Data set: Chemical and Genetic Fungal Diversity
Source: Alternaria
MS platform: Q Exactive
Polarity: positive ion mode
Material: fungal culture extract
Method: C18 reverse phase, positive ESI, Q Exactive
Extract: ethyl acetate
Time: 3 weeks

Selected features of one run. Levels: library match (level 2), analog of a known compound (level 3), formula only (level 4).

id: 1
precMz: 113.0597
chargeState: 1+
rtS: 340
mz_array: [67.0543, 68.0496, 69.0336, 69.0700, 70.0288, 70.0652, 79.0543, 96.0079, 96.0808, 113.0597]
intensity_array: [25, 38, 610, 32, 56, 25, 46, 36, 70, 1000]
ion: ["C5H7+", null, "C4H5O+", "C5H9+", null, null, null, null, null, "C6H9O2+ precursor"]
-> Ion formula C6H9O2+; adduct and structure open. (p = 1.00).
Candidates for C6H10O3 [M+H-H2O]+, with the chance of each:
  (Hydroxyethyl)methacrylate, C=C(C)C(=O)OCCO (39%)
  none of these (61%)

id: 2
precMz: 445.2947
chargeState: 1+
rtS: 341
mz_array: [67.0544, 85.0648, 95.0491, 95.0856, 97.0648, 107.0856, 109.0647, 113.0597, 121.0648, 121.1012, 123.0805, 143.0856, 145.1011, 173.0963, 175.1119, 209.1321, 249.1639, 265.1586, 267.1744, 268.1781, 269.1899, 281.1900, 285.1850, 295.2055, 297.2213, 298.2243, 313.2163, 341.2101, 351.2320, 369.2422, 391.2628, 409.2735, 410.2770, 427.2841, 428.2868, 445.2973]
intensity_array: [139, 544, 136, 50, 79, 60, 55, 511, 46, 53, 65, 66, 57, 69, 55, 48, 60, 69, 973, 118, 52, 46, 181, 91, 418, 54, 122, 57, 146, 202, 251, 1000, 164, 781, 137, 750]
ion: ["C5H7+", "C5H9O+", "C6H7O+", "C7H11+", "C6H9O+", "C8H11+", "C7H9O+", "C6H9O2+", "C8H9O+", null, "C8H11O+", "C11H11+", "C11H13+", "C12H13O+", "C12H15O+", "C16H17+", null, null, "C19H23O+", null, "C19H25O+", "C20H25O+", "C19H25O2+", "C21H27O+", "C21H29O+", null, "C21H29O2+", null, "C24H31O2+", "C24H33O3+", "C27H35O2+", "C27H37O3+", null, "C27H39O4+", null, "C27H41O5+ precursor"]
-> Ion formula C27H41O5+; adduct and structure open. (p = 1.00)

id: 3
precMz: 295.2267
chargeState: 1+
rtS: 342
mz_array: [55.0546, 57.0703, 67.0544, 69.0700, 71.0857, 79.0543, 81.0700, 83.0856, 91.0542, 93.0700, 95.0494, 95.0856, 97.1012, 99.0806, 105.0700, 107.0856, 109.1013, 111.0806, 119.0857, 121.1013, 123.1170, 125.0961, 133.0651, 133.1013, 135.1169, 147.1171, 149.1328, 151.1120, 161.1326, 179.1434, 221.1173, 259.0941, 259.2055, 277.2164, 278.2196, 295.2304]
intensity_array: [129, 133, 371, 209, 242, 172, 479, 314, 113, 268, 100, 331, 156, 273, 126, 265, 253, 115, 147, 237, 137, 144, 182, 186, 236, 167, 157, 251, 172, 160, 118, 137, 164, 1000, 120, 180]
ion: ["C4H7+", "C4H9+", "C5H7+", "C5H9+", "C5H11+", "C6H7+", "C6H9+", "C6H11+", "C7H7+", "C7H9+", "C6H7O+", "C7H11+", "C7H13+", "C6H11O+", "C8H9+", "C8H11+", "C8H13+", "C7H11O+", "C9H11+", null, "C9H15+", "C8H13O+", "C9H9O+", "C10H13+", "C10H15+", "C11H15+", "C11H17+", "C10H15O+", "C12H17+", "C12H19O+", null, null, "C18H27O+", "C18H29O2+", null, null]
-> Ion formula C18H31O3+; adduct and structure open. (p = 1.00)

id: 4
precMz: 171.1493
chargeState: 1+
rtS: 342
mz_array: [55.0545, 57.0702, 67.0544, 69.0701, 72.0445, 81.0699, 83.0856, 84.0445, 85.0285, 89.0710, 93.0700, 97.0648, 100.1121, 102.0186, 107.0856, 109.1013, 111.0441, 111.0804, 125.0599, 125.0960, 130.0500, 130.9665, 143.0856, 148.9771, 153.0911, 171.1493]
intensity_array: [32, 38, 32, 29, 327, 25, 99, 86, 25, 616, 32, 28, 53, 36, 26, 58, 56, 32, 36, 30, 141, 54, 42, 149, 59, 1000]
ion: ["C4H7+", "C4H9+", "C5H7+", "C5H9+", "C3H6NO+", "C6H9+", "C6H11+", "C4H6NO+", null, "C3H9N2O+", "C7H9+", "C6H9O+", "C6H14N+", null, "C8H11+", "C8H13+", null, "C7H11O+", null, "C8H13O+", null, null, null, null, null, "C9H19N2O+ precursor"]
-> Ion C9H19N2O+, likely [M+H]+ of C9H18N2O; structure open. (p = 0.92).
Candidates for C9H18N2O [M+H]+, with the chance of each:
  3-Cyclohexyl-1,1-dimethylurea, CN(C)C(=O)NC1CCCCC1 (14%)
  none of these (86%)

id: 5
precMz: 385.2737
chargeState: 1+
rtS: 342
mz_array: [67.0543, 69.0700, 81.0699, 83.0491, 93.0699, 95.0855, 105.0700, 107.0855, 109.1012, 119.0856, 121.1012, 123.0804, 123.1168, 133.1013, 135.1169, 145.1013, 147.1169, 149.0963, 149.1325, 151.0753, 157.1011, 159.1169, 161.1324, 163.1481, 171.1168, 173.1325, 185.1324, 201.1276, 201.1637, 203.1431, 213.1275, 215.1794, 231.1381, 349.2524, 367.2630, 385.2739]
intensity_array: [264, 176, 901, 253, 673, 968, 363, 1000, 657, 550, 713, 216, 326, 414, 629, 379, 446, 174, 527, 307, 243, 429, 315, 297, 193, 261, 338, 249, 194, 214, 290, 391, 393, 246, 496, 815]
ion: [null, null, "C6H9+", null, "C7H9+", "C7H11+", "C8H9+", "C8H11+", "C8H13+", "C9H11+", null, null, "C9H15+", "C10H13+", "C10H15+", "C11H13+", "C11H15+", null, "C11H17+", "C9H11O2+", "C12H13+", "C12H15+", "C12H17+", "C12H19+", null, "C13H17+", "C14H17+", null, "C15H21+", "C14H19O+", "C15H17O+", "C16H23+", "C15H19O2+", "C25H33O+", "C25H35O2+", "C25H37O3+ precursor"]
-> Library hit: terpestacin; C25H38O4; [M+H-H2O]+; CC1=CCC2(C)C(=O)C(O)=C(C(C)CO)C2CC=C(C)C(O)CCC(C)=CCC1.

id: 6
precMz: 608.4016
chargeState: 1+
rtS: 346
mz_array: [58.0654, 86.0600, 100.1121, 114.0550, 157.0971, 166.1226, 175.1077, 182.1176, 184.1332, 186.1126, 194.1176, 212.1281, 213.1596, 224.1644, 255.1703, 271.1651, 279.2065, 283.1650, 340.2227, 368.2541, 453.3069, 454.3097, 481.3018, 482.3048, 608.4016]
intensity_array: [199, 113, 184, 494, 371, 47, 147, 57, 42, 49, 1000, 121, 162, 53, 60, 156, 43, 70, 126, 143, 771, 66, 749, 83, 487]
ion: ["C3H8N+", "C4H8NO+", "C6H14N+", "C5H8NO2+", "C7H13N2O2+", "C10H16NO+", "C7H15N2O3+", "C10H16NO2+", "C10H18NO2+", "C9H16NO3+", "C11H16NO2+", "C11H18NO3+", "C11H21N2O2+", "C13H22NO2+", "C13H23N2O3+", "C13H23N2O4+", "C16H27N2O2+", "C14H23N2O4+", "C17H30N3O4+", "C19H34N3O4+", "C23H41N4O5+", null, "C24H41N4O6+", null, "C31H54N5O7+ precursor"]
-> Ion formula C31H54N5O7+; adduct and structure open. Class: Peptidomimetics. (p = 1.00)

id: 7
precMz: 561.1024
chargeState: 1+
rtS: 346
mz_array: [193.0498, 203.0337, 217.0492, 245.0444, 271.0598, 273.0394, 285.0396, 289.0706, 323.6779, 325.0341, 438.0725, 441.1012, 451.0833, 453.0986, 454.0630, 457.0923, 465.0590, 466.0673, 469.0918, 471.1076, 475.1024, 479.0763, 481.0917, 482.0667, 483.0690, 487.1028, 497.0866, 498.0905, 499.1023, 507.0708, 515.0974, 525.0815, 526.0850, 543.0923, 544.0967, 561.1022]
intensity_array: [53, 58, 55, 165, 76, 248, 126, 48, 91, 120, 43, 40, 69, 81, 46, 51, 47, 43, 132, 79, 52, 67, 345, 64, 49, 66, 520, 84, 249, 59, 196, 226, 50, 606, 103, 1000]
ion: ["C10H9O4+", "C11H7O4+", "C12H9O4+", "C13H9O5+", "C15H11O5+", "C14H9O6+", "C15H9O6+", "C15H13O6+", null, "C17H9O7+", null, null, null, null, null, "C26H17O8+", null, null, "C27H17O8+", "C27H19O8+", "C26H19O9+", "C28H15O8+", "C28H17O8+", null, null, "C27H19O9+", "C28H17O9+", null, "C28H19O9+", "C29H15O9+", "C28H19O10+", "C29H17O10+", null, "C29H19O11+", null, "C29H21O12+ precursor"]
-> Ion formula C29H21O12+; adduct and structure open. (p = 0.99)

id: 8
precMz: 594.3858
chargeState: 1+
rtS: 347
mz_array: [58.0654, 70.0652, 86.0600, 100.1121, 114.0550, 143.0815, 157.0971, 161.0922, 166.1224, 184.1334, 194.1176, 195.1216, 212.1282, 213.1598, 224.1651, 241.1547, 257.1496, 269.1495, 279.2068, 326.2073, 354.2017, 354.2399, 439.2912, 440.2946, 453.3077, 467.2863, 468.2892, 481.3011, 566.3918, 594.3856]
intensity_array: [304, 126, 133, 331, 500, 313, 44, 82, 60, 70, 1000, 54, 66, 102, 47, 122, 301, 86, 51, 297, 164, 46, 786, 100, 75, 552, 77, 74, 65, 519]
ion: ["C3H8N+", null, "C4H8NO+", "C6H14N+", "C5H8NO2+", "C6H11N2O2+", "C7H13N2O2+", "C6H13N2O3+", null, null, "C11H16NO2+", null, "C11H18NO3+", null, null, null, "C12H21N2O4+", null, "C16H27N2O2+", "C16H28N3O4+", null, null, "C22H39N4O5+", null, "C23H41N4O5+", "C23H39N4O6+", null, "C24H41N4O6+", null, "C30H52N5O7+ precursor"]
-> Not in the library, but it fragments like cyclo[N(Me)Ala-bAla-D-OLeu-Pro-Ile-N(Me)Ile] (CCC(C)C1NC(=O)C2CCCN2C(=O)C(CC(C)C)OC(=O)CCNC(=O)C(C)N(C)C(=O)C(C(C)CC)N(C)C1=O) offset by -14.0157 = -CH2. Likely C30H51N5O7, observed as [M+H]+. The formula is firmer than the structure.

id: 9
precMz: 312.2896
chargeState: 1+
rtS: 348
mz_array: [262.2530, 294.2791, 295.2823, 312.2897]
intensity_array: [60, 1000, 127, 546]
ion: ["C18H32N+", "C19H36NO+", null, "C19H38NO2+ precursor"]
-> Ion C19H38NO2+, likely [M+H]+ of C19H37NO2; structure open. (p = 0.82)

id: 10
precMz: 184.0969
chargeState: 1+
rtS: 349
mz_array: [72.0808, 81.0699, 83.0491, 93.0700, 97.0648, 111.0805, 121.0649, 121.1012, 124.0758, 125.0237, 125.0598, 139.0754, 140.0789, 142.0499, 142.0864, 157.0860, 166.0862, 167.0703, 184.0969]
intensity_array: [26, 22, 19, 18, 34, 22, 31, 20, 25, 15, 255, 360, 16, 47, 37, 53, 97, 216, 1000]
ion: ["C4H10N+", "C6H9+", "C5H7O+", "C7H9+", "C6H9O+", "C7H11O+", "C8H9O+", null, "C7H10NO+", "C6H5O3+", "C7H9O2+", "C8H11O2+", null, "C6H8NO3+", "C7H12NO2+", "C8H13O3+", "C9H12NO2+", "C9H11O3+", "C9H14NO3+ precursor"]
-> Ion C9H14NO3+, likely [M+H]+ of C9H13NO3; structure open. (p = 0.92).
Candidates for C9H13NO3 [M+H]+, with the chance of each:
  3-Aipta, CC(=O)C1=C(O)C(C(C)C)NC1=O (15%)
  none of these (85%)

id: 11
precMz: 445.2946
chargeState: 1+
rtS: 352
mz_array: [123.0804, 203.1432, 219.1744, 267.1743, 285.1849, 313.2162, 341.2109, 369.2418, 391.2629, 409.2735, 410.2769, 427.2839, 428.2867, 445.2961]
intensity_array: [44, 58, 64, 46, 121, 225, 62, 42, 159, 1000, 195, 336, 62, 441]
ion: ["C8H11O+", "C14H19O+", "C15H23O+", "C19H23O+", "C19H25O2+", "C21H29O2+", "C22H29O3+", "C24H33O3+", "C27H35O2+", "C27H37O3+", null, "C27H39O4+", null, "C27H41O5+ precursor"]
-> Ion formula C27H41O5+; adduct and structure open. (p = 1.00)

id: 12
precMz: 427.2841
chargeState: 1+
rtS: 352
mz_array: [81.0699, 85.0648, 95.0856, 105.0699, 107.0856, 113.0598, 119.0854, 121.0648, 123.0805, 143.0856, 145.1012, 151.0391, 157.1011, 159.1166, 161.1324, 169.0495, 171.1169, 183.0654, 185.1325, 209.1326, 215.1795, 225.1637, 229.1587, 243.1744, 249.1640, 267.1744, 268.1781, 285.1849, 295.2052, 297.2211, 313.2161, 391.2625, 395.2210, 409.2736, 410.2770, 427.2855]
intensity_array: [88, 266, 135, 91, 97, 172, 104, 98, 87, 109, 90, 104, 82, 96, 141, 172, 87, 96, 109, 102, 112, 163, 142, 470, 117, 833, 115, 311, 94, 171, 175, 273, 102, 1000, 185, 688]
ion: ["C6H9+", "C5H9O+", "C7H11+", "C8H9+", "C8H11+", "C6H9O2+", "C9H11+", "C8H9O+", "C8H11O+", "C11H11+", "C11H13+", "C8H7O3+", "C12H13+", "C12H15+", "C12H17+", "C8H9O4+", "C13H15+", "C9H11O4+", "C14H17+", "C16H17+", "C16H23+", "C17H21+", "C16H21O+", "C17H23O+", "C19H21+", "C19H23O+", null, "C19H25O2+", "C21H27O+", "C21H29O+", "C21H29O2+", "C27H35O2+", null, "C27H37O3+", null, "C27H39O4+ precursor"]
-> Ion formula C27H39O4+; adduct and structure open. (p = 0.99)

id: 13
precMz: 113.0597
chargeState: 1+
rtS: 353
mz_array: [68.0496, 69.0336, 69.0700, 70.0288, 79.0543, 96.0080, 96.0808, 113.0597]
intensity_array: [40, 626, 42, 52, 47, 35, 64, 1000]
ion: [null, "C4H5O+", "C5H9+", null, null, null, null, "C6H9O2+ precursor"]
-> Ion formula C6H9O2+; adduct and structure open. (p = 1.00).
Candidates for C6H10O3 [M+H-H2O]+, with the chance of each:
  (Hydroxyethyl)methacrylate, C=C(C)C(=O)OCCO (39%)
  none of these (61%)

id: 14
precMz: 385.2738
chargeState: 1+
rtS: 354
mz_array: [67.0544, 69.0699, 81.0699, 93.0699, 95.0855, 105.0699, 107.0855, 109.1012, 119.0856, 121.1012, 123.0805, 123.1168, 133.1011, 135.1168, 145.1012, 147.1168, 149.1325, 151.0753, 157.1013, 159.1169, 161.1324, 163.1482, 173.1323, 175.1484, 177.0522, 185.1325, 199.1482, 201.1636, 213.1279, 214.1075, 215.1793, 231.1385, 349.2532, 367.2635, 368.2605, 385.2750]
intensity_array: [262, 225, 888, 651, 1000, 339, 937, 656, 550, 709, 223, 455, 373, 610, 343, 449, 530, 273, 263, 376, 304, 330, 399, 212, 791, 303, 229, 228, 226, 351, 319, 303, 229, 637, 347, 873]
ion: ["C5H7+", "C5H9+", "C6H9+", "C7H9+", "C7H11+", "C8H9+", "C8H11+", "C8H13+", "C9H11+", null, "C8H11O+", "C9H15+", "C10H13+", "C10H15+", "C11H13+", "C11H15+", "C11H17+", "C9H11O2+", "C12H13+", "C12H15+", "C12H17+", "C12H19+", "C13H17+", "C13H19+", null, "C14H17+", "C15H19+", "C15H21+", "C15H17O+", null, "C16H23+", "C15H19O2+", "C25H33O+", "C25H35O2+", null, "C25H37O3+ precursor"]
-> Ion formula C25H37O3+; adduct and structure open. (p = 1.00)

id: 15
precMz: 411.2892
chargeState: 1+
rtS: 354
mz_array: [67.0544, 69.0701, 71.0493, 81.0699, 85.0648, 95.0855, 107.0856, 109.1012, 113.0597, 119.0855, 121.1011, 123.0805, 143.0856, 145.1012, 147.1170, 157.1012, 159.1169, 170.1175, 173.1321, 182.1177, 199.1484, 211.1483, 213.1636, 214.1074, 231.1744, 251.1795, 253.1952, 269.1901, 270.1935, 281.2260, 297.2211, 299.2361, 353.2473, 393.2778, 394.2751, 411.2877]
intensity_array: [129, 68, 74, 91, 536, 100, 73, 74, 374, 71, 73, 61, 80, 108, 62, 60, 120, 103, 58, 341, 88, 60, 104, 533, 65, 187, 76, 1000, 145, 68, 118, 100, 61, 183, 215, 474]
ion: ["C5H7+", "C5H9+", "C4H7O+", "C6H9+", "C5H9O+", "C7H11+", "C8H11+", "C8H13+", "C6H9O2+", "C9H11+", null, "C8H11O+", "C11H11+", "C11H13+", "C11H15+", "C12H13+", "C12H15+", null, "C13H17+", null, "C15H19+", "C16H19+", "C16H21+", null, "C16H23O+", "C19H23+", "C19H25+", "C19H25O+", null, "C21H29+", "C21H29O+", "C21H31O+", "C24H33O2+", "C27H37O2+", null, "C27H39O3+ precursor"]
-> Ion formula C27H39O3+; adduct and structure open. Class: Steroids and steroid derivatives. (p = 1.00)

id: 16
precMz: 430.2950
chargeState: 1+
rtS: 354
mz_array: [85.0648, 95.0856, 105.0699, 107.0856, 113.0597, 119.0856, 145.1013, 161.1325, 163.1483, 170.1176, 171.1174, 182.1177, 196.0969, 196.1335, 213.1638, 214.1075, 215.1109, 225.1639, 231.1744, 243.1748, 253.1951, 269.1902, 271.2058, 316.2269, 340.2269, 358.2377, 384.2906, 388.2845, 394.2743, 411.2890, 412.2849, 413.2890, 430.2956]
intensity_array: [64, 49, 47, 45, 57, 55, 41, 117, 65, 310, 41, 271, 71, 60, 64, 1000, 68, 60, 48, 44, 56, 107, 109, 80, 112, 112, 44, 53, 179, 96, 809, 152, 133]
ion: [null, "C7H11+", "C8H9+", "C8H11+", null, "C9H11+", "C11H13+", "C12H17+", "C12H19+", "C9H16NO2+ (piece *c1c(O)c(C(C)CC)n(C)c1O)", "C13H15+", "C10H16NO2+", "C10H14NO3+ (piece *C(=O)c1c(O)c(C(C)CC)n(C)c1O)", "C11H18NO2+", "C16H21+", "C10H16NO4+", null, "C17H21+", "C16H23O+", "C17H23O+", null, null, null, "C20H30NO2+", "C22H30NO2+", "C22H32NO3+ (piece *C1C=CC2CC(C)CC(C)C2C1C(=O)c1c(O)c(C(C)CC)n(C)c1O)", "C25H38NO2+", "C24H38NO3+", "C26H36NO2+", null, "C26H38NO3+", null, "C26H40NO4+ precursor"]
-> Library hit: C(C)(CC)c1c(O)c(C(=O)C2C3C(C)CC(C)CC3C=CC2C2(C)OC2C)c(O)n1C; C26H39NO4; [M+H]+. No standard was run, so an isomer is possible.

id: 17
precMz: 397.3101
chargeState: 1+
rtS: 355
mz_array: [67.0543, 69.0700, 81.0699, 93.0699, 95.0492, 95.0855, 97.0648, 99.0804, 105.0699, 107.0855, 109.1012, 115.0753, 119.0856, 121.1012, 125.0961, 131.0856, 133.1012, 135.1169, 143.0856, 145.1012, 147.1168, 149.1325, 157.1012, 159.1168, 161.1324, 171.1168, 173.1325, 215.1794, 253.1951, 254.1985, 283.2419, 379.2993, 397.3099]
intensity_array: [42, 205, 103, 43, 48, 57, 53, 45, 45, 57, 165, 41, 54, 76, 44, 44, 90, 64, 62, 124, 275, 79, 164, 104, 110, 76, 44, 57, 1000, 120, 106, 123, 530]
ion: ["C5H7+", "C5H9+", "C6H9+", "C7H9+", "C6H7O+", "C7H11+", "C6H9O+", "C6H11O+", "C8H9+", "C8H11+", "C8H13+", "C6H11O2+", "C9H11+", null, "C8H13O+", "C10H11+", "C10H13+", "C10H15+", "C11H11+", "C11H13+", "C11H15+", "C11H17+", "C12H13+", "C12H15+", "C12H17+", "C13H15+", "C13H17+", "C16H23+", "C19H25+", null, "C21H31+", "C27H39O+", "C27H41O2+ precursor"]
-> Ion formula C27H41O2+; adduct and structure open. (p = 1.00)

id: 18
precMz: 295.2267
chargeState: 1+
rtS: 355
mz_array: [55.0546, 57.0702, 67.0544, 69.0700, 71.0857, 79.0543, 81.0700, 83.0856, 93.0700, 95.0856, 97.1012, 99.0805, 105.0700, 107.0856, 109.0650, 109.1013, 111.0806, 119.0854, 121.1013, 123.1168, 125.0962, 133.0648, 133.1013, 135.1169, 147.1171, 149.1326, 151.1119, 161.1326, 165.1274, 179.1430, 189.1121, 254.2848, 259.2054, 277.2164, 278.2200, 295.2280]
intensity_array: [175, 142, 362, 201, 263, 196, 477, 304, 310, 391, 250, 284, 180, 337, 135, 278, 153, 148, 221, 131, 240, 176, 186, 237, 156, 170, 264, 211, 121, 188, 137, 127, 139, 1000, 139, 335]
ion: ["C4H7+", "C4H9+", "C5H7+", "C5H9+", "C5H11+", "C6H7+", "C6H9+", "C6H11+", "C7H9+", "C7H11+", "C7H13+", "C6H11O+", "C8H9+", "C8H11+", "C7H9O+", "C8H13+", "C7H11O+", "C9H11+", null, "C9H15+", "C8H13O+", "C9H9O+", "C10H13+", "C10H15+", "C11H15+", "C11H17+", "C10H15O+", "C12H17+", "C11H17O+", "C12H19O+", null, null, "C18H27O+", "C18H29O2+", null, "C18H31O3+ precursor"]
-> Ion formula C18H31O3+; adduct and structure open. (p = 1.00)
